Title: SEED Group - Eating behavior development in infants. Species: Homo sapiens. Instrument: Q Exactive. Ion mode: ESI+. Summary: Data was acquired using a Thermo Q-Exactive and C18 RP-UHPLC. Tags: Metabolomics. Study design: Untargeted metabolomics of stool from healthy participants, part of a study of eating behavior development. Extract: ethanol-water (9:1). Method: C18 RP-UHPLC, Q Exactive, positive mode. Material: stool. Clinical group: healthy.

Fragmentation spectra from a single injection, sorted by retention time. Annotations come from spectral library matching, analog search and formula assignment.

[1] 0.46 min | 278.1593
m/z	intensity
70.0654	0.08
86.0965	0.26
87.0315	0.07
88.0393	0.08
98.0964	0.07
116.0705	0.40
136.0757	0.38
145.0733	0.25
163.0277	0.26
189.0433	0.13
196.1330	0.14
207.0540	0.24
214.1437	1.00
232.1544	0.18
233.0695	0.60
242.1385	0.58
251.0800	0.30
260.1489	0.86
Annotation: C12H24NO6+; most likely C12H23NO6 as [M+H]+. No structure assigned.

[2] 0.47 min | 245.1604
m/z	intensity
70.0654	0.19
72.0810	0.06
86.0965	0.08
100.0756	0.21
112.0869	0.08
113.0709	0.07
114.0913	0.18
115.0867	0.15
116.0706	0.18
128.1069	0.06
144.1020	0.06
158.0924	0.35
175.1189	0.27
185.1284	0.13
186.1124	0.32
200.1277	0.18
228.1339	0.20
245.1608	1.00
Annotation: Main product ions: 186.1124 C9H16NO3+, 175.1189 C6H15N4O2+, 158.0924 C6H12N3O2+. Level 3: C10H20N4O3 | [M+H]+ | C4:0 N-Acyl Arginine or isomer | CCCC(=O)NC(CCCN=C(N)N)C(=O)O

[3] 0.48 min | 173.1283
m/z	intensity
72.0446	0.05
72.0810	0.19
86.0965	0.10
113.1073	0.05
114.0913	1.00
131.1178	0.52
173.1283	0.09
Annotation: Fragment formulas: 131.1178 C6H15N2O+, 114.0913 C6H12NO+, 72.0810 C4H10N+. [M+H]+ of N-(4-acetamidobutyl)acetamide (C8H16N2O2); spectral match. O=C(C)NCCCCNC(C)=O

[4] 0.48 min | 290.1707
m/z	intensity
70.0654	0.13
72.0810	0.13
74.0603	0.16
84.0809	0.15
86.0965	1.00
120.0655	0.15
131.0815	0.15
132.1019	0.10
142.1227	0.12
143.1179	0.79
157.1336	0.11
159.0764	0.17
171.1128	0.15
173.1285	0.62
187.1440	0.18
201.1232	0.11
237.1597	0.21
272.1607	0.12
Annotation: Peaks explained: 187.1440 C9H19N2O2+, 173.1285 C8H17N2O2+, 143.1179 C7H15N2O+, 86.0965 C5H12N+. C12H24N3O5+; most likely C12H23N3O5 as [M+H]+. No structure assigned.

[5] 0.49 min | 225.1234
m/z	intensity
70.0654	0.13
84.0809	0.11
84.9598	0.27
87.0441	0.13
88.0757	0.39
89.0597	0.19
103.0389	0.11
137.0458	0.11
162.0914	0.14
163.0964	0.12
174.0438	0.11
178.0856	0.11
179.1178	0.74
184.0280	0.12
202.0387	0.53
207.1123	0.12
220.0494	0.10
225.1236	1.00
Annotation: Main product ions: 179.1178 C10H15N2O+, 162.0914 C10H12NO+, 88.0757 C4H10NO+. Composition C11H17N2O3+; not identified further.

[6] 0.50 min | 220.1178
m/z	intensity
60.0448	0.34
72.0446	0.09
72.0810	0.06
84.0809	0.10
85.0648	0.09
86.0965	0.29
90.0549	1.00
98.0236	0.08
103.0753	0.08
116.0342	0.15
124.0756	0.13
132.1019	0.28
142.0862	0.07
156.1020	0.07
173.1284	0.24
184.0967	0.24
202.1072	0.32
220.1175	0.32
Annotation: The precursor loses H2O (water) to 202.1072. Formula C9H17NO5, ion [M+H]+. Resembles pantothenic acid (CC(C)(CO)C(O)C(=O)NCCC(=O)O) but not peak for peak; possibly an isomer.

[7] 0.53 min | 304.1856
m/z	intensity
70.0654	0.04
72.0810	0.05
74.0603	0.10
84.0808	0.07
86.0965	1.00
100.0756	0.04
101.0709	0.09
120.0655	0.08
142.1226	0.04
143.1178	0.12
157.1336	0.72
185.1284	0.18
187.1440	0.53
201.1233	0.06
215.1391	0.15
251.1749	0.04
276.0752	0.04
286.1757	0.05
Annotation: Fragments: 157.1336 C8H17N2O+, 86.0965 C5H12N+. C13H26N3O5+; most likely C13H25N3O5 as [M+H]+. No structure assigned.
Ranked candidates for C13H25N3O5 [M+H]+: Leu-Ala-Thr, CC(C)CC(N)C(=O)NC(C)C(=O)NC(C(=O)O)C(C)O: 11%; none of these: 89%

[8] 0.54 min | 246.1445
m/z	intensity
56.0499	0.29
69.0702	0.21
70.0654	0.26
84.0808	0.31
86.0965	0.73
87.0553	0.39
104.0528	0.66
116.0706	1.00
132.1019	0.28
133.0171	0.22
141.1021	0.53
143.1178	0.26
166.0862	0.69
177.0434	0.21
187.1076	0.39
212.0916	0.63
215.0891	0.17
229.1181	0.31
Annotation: Fragments: 116.0706 C5H10NO2+, 86.0965 C5H12N+. C10H20N3O4+; most likely C10H19N3O4 as [M+H]+. No structure assigned.
Ranked candidates for C10H19N3O4 [M+H]+: Asparaginyl-Isoleucine, CCC(C)C(NC(=O)C(N)CC(N)=O)C(=O)O: 7%; Asn-Leu, CC(C)CC(NC(=O)C(N)CC(N)=O)C(=O)O: 5%; none of these: 88%
